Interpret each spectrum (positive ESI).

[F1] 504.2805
strong (>30%): 147.1168 [C11H15+] 203.1794 [C15H23+]
medium (5-30%): 81.0704 [C6H9+] 85.0290 [C4H5O2+] 95.0860 [C7H11+] 105.0186 [C3H5O4+] 109.1015 [C8H13+] 127.0390 [C6H7O3+] 145.0496 [C6H9O4+] 149.1324 [C11H17+] 161.1324 [C12H17+] 165.1274 [C11H17O+] 205.1950 [C15H25+] 221.1899 [C15H25O+] 231.0499 [C9H11O7+]
weak (<5%): 107.0858 [C8H11+] 119.0858 [C9H11+] 133.1011 [C10H13+]
C24H42NO10+; most likely C24H38O10 as [M+NH4]+. No structure assigned. Likely class: Prenol lipids. Confidence 0.98. Elutes at 5.6 min.

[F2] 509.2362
strong (>30%): 289.0529 [C9H14NaO9+] 509.2359 [precursor]
medium (5-30%): 465.2466 [C23H38NaO8+ loss of CO2]
weak (<5%): 227.0524 245.0627 [C8H14NaO7+] 271.0430 [C9H12NaO8+] 423.2359 [C21H36NaO7+ loss of C3H2O3] 447.2357 491.2234 [C24H36NaO9+ loss of H2O]
C24H38NaO10+; most likely C24H38O10 as [M+Na]+. No structure assigned. Confidence 0.97. Elutes at 5.6 min.

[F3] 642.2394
strong (>30%): 169.0648 [C12H9O+]
medium (5-30%): 91.0184 153.0701 [C12H9+] 178.0779
weak (<5%): 85.0290 91.0547 105.0186 [C3H5O4+] 127.0390 [C6H7O3+] 141.0701 154.0779 179.0855 197.0967
C29H40NO15+; most likely C29H36O15 as [M+NH4]+. No structure assigned. Likely class: Fatty Acyls. Confidence 0.94. Elutes at 5.6 min.

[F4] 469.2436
strong (>30%): 127.0392 [C6H7O3+] 147.1169 [C11H15+] 203.1796 [C15H23+]
medium (5-30%): 85.0290 [C4H5O2+] 105.0186 [C3H5O4+] 109.1015 [C8H13+] 133.1014 [C10H13+] 145.0497 [C6H9O4+] 147.0441 [C9H7O2+] 149.1325 [C11H17+] 161.1325 [C12H17+] 201.1638 [C15H21+] 205.1951 [C15H25+] 221.1902 [C15H25O+] 259.0972 293.1905 [C21H25O+] 311.2010 [C21H27O2+] 469.2451 [precursor]
The ion is C24H37O9+. Confidence 0.99. Elutes at 5.6 min.

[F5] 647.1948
strong (>30%): 405.1003 [C14H22NaO12+] 407.1160 [C14H24NaO12+] 451.1057 [C15H24NaO14+] 603.2048 [C28H36NaO13+ loss of CO2] 647.1937 [precursor]
medium (5-30%): 169.0647 [C12H9O+] 203.0521 [C6H12NaO6+] 287.0733 [C10H16NaO8+] 363.0887 [C12H20NaO11+] 365.1058 [C12H22NaO11+] 389.1024 399.1418 [C20H24NaO7+] 433.0963 449.0903 [C15H22NaO14+] 561.1943 [C26H34NaO12+ loss of C3H2O3]
weak (<5%): 91.0182 147.0441 201.0369 [C6H10NaO6+]
C29H36NaO15+; most likely C29H36O15 as [M+Na]+. No structure assigned. Confidence 0.99. Elutes at 5.6 min.

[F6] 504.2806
strong (>30%): 203.1795 [C15H23+]
medium (5-30%): 85.0290 [C4H5O2+] 95.0860 [C7H11+] 105.0186 [C3H5O4+] 127.0391 [C6H7O3+] 145.0496 [C6H9O4+] 147.1169 [C11H15+] 221.1900 [C15H25O+] 231.0501 [C9H11O7+]
weak (<5%): 81.0704 [C6H9+] 97.0288 107.0859 [C8H11+] 109.0287 109.1015 [C8H13+] 119.0857 133.1013 161.1326 239.2006
C24H42NO10+; most likely C24H38O10 as [M+NH4]+. No structure assigned. Likely class: Prenol lipids. Confidence 0.96. Elutes at 5.6 min.

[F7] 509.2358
strong (>30%): 509.2358 [precursor]
medium (5-30%): 289.0529 [C9H14NaO9+] 465.2463 [C23H38NaO8+ loss of CO2]
weak (<5%): 227.0525 245.0632 [C8H14NaO7+] 271.0421 [C9H12NaO8+] 423.2352 [C21H36NaO7+ loss of C3H2O3] 447.2356 491.2248 [C24H36NaO9+ loss of H2O]
C24H38NaO10+; most likely C24H38O10 as [M+Na]+. No structure assigned. Confidence 0.97. Elutes at 5.6 min.

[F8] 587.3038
strong (>30%): 543.3141 [C26H48NaO10+ loss of CO2] 587.3039 [precursor]
medium (5-30%): 339.2506 [C18H36NaO4+] 501.3033 [C24H46NaO9+ loss of C3H2O3]
weak (<5%): 100.1124 136.0626 289.0522 [C9H14NaO9+] 321.2387 483.2919 525.3032 543.2447 569.2866
C27H48NaO12+; most likely C27H48O12 as [M+Na]+. No structure assigned. Confidence 0.96. Elutes at 5.6 min.

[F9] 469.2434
strong (>30%): 203.1795 [C15H23+]
medium (5-30%): 85.0290 [C4H5O2+] 95.0860 [C7H11+] 109.1015 [C8H13+] 127.0392 [C6H7O3+] 133.1014 [C10H13+] 145.0494 [C6H9O4+] 147.0442 [C9H7O2+] 147.1169 [C11H15+] 149.1325 [C11H17+] 161.1327 [C12H17+] 189.1640 [C14H21+] 201.1639 [C15H21+] 221.1900 [C15H25O+] 259.0965 293.1896 [C21H25O+] 311.2001 [C21H27O2+] 469.2481 [precursor]
The ion is C24H37O9+. Confidence 0.99. Elutes at 5.6 min.

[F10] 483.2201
strong (>30%): 465.2097 [C22H34NaO9+ loss of H2O] 483.2199 [precursor]
medium (5-30%): 235.1685 [C15H23O2+] 421.2198 [C21H34NaO7+ loss of CH2O3] 439.2309 [C21H36NaO8+ loss of CO2]
weak (<5%): 215.0698 217.1578 259.0970 [C15H15O4+] 271.0420 273.1120 379.2093 397.2206
C22H36NaO10+; most likely C22H36O10 as [M+Na]+. No structure assigned. Confidence 0.93. Elutes at 5.6 min.

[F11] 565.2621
strong (>30%): 289.0529 [C9H14NaO9+] 521.2720 [C26H42NaO9+ loss of CO2] 547.2515 [C27H40NaO10+ loss of H2O] 565.2621 [precursor]
medium (5-30%): 85.0654 [C5H9O+] 317.2089 [C18H30NaO3+] 461.2523 479.2621 [C24H40NaO8+ loss of C3H2O3] 503.2614 [C26H40NaO8+ loss of CH2O3]
weak (<5%): 99.0811 245.0634 [C8H14NaO7+] 259.2053 271.0422 317.1027
C27H42NaO11+; most likely C27H42O11 as [M+Na]+. No structure assigned. Confidence 0.99. Elutes at 5.6 min.

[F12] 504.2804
strong (>30%): 203.1796 [C15H23+]
medium (5-30%): 85.0290 [C4H5O2+] 95.0861 [C7H11+] 105.0186 [C3H5O4+] 127.0391 [C6H7O3+] 145.0494 [C6H9O4+] 147.1168 [C11H15+] 221.1901 [C15H25O+] 231.0497 [C9H11O7+]
weak (<5%): 81.0704 97.0290 107.0861 [C8H11+] 109.0290 109.1016 [C8H13+] 119.0857 133.1013 159.0289 161.1330
C24H42NO10+; most likely C24H38O10 as [M+NH4]+. No structure assigned. Likely class: Prenol lipids. Confidence 0.99. Elutes at 5.6 min.

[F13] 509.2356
strong (>30%): 289.0530 [C9H14NaO9+] 509.2358 [precursor]
medium (5-30%): 465.2463 [C23H38NaO8+ loss of CO2]
weak (<5%): 245.0635 [C8H14NaO7+] 271.0429 287.0376 423.2343 [C21H36NaO7+ loss of C3H2O3] 447.2367 491.2274 [C24H36NaO9+ loss of H2O]
C24H38NaO10+; most likely C24H38O10 as [M+Na]+. No structure assigned. Confidence 0.97. Elutes at 5.6 min.

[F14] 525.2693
strong (>30%): 85.0654 [C5H9O+] 99.0809 [C6H11O+] 259.2057 [C18H27O+]
medium (5-30%): 85.0290 [C4H5O2+] 109.0287 [C6H5O2+] 121.1014 [C9H13+] 125.0965 [C8H13O+] 127.0392 [C6H7O3+] 133.1012 [C10H13+] 147.1169 [C11H15+] 165.1274 [C11H17O+] 179.1429 [C12H19O+] 185.1326 [C14H17+] 199.1481 [C15H19+] 201.1639 [C15H21+] 241.1949 [C18H25+] 277.2158 [C18H29O2+] 525.2767
The ion is C27H41O10+. Another ion of the same compound would help confirm this. Confidence 0.93. Elutes at 5.6 min.

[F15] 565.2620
strong (>30%): 289.0530 [C9H14NaO9+] 521.2723 [C26H42NaO9+ loss of CO2] 547.2514 [C27H40NaO10+ loss of H2O] 565.2620 [precursor]
medium (5-30%): 85.0655 [C5H9O+] 317.2081 [C18H30NaO3+] 479.2623 [C24H40NaO8+ loss of C3H2O3] 503.2610 [C26H40NaO8+ loss of CH2O3]
weak (<5%): 99.0809 245.0630 [C8H14NaO7+] 259.2057 271.0429 299.1987 317.1019 461.2543 [C26H37O7+]
C27H42NaO11+; most likely C27H42O11 as [M+Na]+. No structure assigned. Confidence 0.99. Elutes at 5.6 min.

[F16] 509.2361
strong (>30%): 289.0530 [C9H14NaO9+] 509.2365 [precursor]
medium (5-30%): 245.0634 [C8H14NaO7+] 465.2464 [C23H38NaO8+ loss of CO2] 491.2254 [C24H36NaO9+ loss of H2O]
weak (<5%): 261.1826 423.2351
The ion is C24H38NaO10+. Confidence 0.99. Elutes at 5.6 min.

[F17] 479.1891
strong (>30%): 289.0529 [C9H14NaO9+] 479.1888 [precursor]
medium (5-30%): 245.0630 [C8H14NaO7+] 435.1989 [C21H32NaO8+ loss of CO2]
weak (<5%): 127.0392 231.1358 287.0372 303.0497
C22H32NaO10+; most likely C22H32O10 as [M+Na]+. No structure assigned. Confidence 0.99. Elutes at 5.6 min.
Structure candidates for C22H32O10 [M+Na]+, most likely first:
  0.16 CC1=CC(=O)CC(C)(C)C1C=CC(C)OC1OC(COC(=O)CC(=O)O)C(O)C(O)C1O (in silico)
  0.03 CC(=O)C=CC1C(C)=CC(OC2OC(COC(=O)CC(=O)O)C(O)C(O)C2O)CC1(C)C (in silico)
  0.81 not listed

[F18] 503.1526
strong (>30%): 459.1626 [C22H28NaO9+ loss of CO2] 503.1525 [precursor]
medium (5-30%): 255.0992 [C14H16NaO3+] 417.1521 [C20H26NaO8+ loss of C3H2O3] 441.1523 [C22H26NaO8+ loss of CH2O3]
weak (<5%): 227.0527 271.0423 [C9H12NaO8+] 289.0518 399.1409 485.1397
C23H28NaO11+; most likely C23H28O11 as [M+Na]+. No structure assigned. Confidence 0.98. Elutes at 5.6 min.

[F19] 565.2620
strong (>30%): 289.0529 [C9H14NaO9+] 521.2721 [C26H42NaO9+ loss of CO2] 547.2515 [C27H40NaO10+ loss of H2O] 565.2642 [precursor]
medium (5-30%): 85.0653 [C5H9O+] 245.0624 [C8H14NaO7+] 317.1028 317.2089 [C18H30NaO3+] 461.2471 479.2604 [C24H40NaO8+ loss of C3H2O3] 503.2606 [C26H40NaO8+ loss of CH2O3]
weak (<5%): 99.0808 227.0533 259.2071 271.0426 299.1998
C27H42NaO11+; most likely C27H42O11 as [M+Na]+. No structure assigned. Confidence 0.99. Elutes at 5.6 min.

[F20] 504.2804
strong (>30%): 163.1481 [C12H19+] 203.1795 [C15H23+] 221.1900 [C15H25O+]
medium (5-30%): 81.0704 [C6H9+] 95.0861 [C7H11+] 107.0859 [C8H11+] 121.1014 [C9H13+] 127.0391 [C6H7O3+] 147.1167 [C11H15+] 161.1325 [C12H17+] 165.1275 [C11H17O+] 175.1483 [C13H19+]
weak (<5%): 105.0188 [C3H5O4+] 109.1017 [C8H13+] 119.0858 [C9H11+] 135.1172 [C10H15+] 149.1327 [C11H17+] 460.1653
C24H42NO10+; most likely C24H38O10 as [M+NH4]+. No structure assigned. Likely class: Prenol lipids. Confidence 0.99. Elutes at 5.7 min.

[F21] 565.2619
strong (>30%): 289.0529 [C9H14NaO9+] 521.2722 [C26H42NaO9+ loss of CO2] 547.2513 [C27H40NaO10+ loss of H2O] 565.2627 [precursor]
medium (5-30%): 85.0654 [C5H9O+] 317.1017 317.2081 [C18H30NaO3+] 461.2508 [C24H38NaO7+] 479.2597 [C24H40NaO8+ loss of C3H2O3] 503.2612 [C26H40NaO8+ loss of CH2O3]
weak (<5%): 121.1016 177.0543 245.0630 [C8H14NaO7+] 259.2060 [C18H27O+] 271.0432 276.0570 299.1982 547.1669
C27H42NaO11+; most likely C27H42O11 as [M+Na]+. No structure assigned. Confidence 0.98. Elutes at 5.7 min.

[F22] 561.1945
strong (>30%): 363.0897 [C12H20NaO11+] 365.1054 [C12H22NaO11+] 561.1944 [precursor]
weak (<5%): 85.0653
C26H34NaO12+; most likely C26H34O12 as [M+Na]+. No structure assigned. Confidence 0.98. Elutes at 5.7 min.

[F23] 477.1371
strong (>30%): 355.0998 [C14H20NaO9+] 433.1469 [C20H26NaO9+ loss of CO2] 477.1368 [precursor]
medium (5-30%): 229.0834 [C12H14NaO3+] 271.0423 [C9H12NaO8+] 311.1100 [C13H20NaO7+] 391.1365 [C18H24NaO8+ loss of C3H2O3]
weak (<5%): 227.0527 [C8H12NaO6+] 269.0991 [C11H18NaO6+]
C21H26NaO11+; most likely C21H26O11 as [M+Na]+. No structure assigned. Confidence 0.98. Elutes at 5.7 min.
Structure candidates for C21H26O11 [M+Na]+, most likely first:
  0.15 CC(=CCOC(=O)c1ccccc1)COC1OC(COC(=O)CC(=O)O)C(O)C(O)C1O (in silico)
  0.85 not listed

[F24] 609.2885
strong (>30%): 565.2978 [C28H46NaO10+ loss of CO2] 609.2877 [precursor]
medium (5-30%): 289.0530 [C9H14NaO9+] 343.2228 361.2354 [C20H34NaO4+] 523.2896 547.2910 [C28H44NaO9+ loss of CH2O3] 573.2646 591.2748
weak (<5%): 152.0571 241.0930 [C8H17O8+] 345.2383 395.1686 439.1579 [C19H28NaO10+] 477.2443 [C24H38NaO8+] 505.2787 521.2326 529.2759 [C28H42NaO8+ loss of CH4O4]
C29H46NaO12+; most likely C29H46O12 as [M+Na]+. No structure assigned. Confidence 0.98. Elutes at 5.7 min.

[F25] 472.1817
strong (>30%): 85.0290 [C4H5O2+] 97.0289 [C5H5O2+] 105.0186 [C3H5O4+] 127.0391 [C6H7O3+] 145.0495 [C6H9O4+] 231.0499 [C9H11O7+]
medium (5-30%): 69.0341 [C4H5O+] 81.0342 [C5H5O+] 87.0082 [C3H3O3+] 99.0445 [C5H7O2+] 109.0287 [C6H5O2+] 123.0442 [C7H7O2+] 159.0288 [C6H7O5+] 189.0905 [C12H13O2+] 249.0609 [C9H13O8+]
weak (<5%): 147.0287 [C5H7O5+] 189.0395 213.0394 [C9H9O6+]
C21H30NO11+; most likely C21H26O11 as [M+NH4]+. No structure assigned. Confidence 0.99. Elutes at 5.7 min.

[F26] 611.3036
strong (>30%): 345.2401 [C20H34NaO3+] 347.2556 [C20H36NaO3+] 567.3145 [C28H48NaO10+ loss of CO2] 611.3035 [precursor]
medium (5-30%): 289.0529 [C9H14NaO9+] 363.2502 [C20H36NaO4+] 525.3035 [C26H46NaO9+ loss of C3H2O3]
weak (<5%): 243.0471 245.0618 287.0375 [C9H12NaO9+] 303.0497 [C15H11O7+] 541.2543 549.2964 593.2934 [C29H46NaO11+ loss of H2O]
C29H48NaO12+; most likely C29H48O12 as [M+Na]+. No structure assigned. Confidence 0.97. Elutes at 5.7 min.

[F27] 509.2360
strong (>30%): 491.2253 [C24H36NaO9+ loss of H2O] 509.2359 [precursor]
medium (5-30%): 289.0530 [C9H14NaO9+] 447.2353 [C23H36NaO7+ loss of CH2O3] 465.2458 [C23H38NaO8+ loss of CO2]
weak (<5%): 245.0630 271.0416 405.2254 423.2360
C24H38NaO10+; most likely C24H38O10 as [M+Na]+. No structure assigned. Confidence 0.98. Elutes at 5.7 min.

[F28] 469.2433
strong (>30%): 85.0290 [C4H5O2+] 105.0186 [C3H5O4+] 109.0287 [C6H5O2+] 127.0391 [C6H7O3+] 145.0496 [C6H9O4+] 159.0288 [C6H7O5+] 203.1794 [C15H23+] 221.1899 [C15H25O+]
medium (5-30%): 69.0342 [C4H5O+] 95.0860 [C7H11+] 97.0289 [C5H5O2+] 99.0445 [C5H7O2+] 109.1015 [C8H13+] 147.1168 [C11H15+] 163.1481 [C12H19+] 201.1637 [C15H21+] 219.1743 [C15H23O+] 231.0498 [C9H11O7+]
The ion is C24H37O9+. Confidence 0.99. Elutes at 5.7 min.

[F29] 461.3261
strong (>30%): 151.0754 [C9H11O2+] 177.0910 [C11H13O2+] 191.1067 [C12H15O2+] 205.1224 [C13H17O2+]
medium (5-30%): 165.0911 [C10H13O2+] 219.1381 [C14H19O2+] 415.3205 [C27H43O3+ loss of CH2O2] 461.3274 [precursor]
weak (<5%): 95.0859 127.0390
The ion is C28H45O5+. Confidence 1.00. Elutes at 5.7 min.

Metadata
Species: Cirsium pitcheri
MS platform: Orbitrap Fusion
Setting: botanical garden, adult live plants
Material: leaf
Data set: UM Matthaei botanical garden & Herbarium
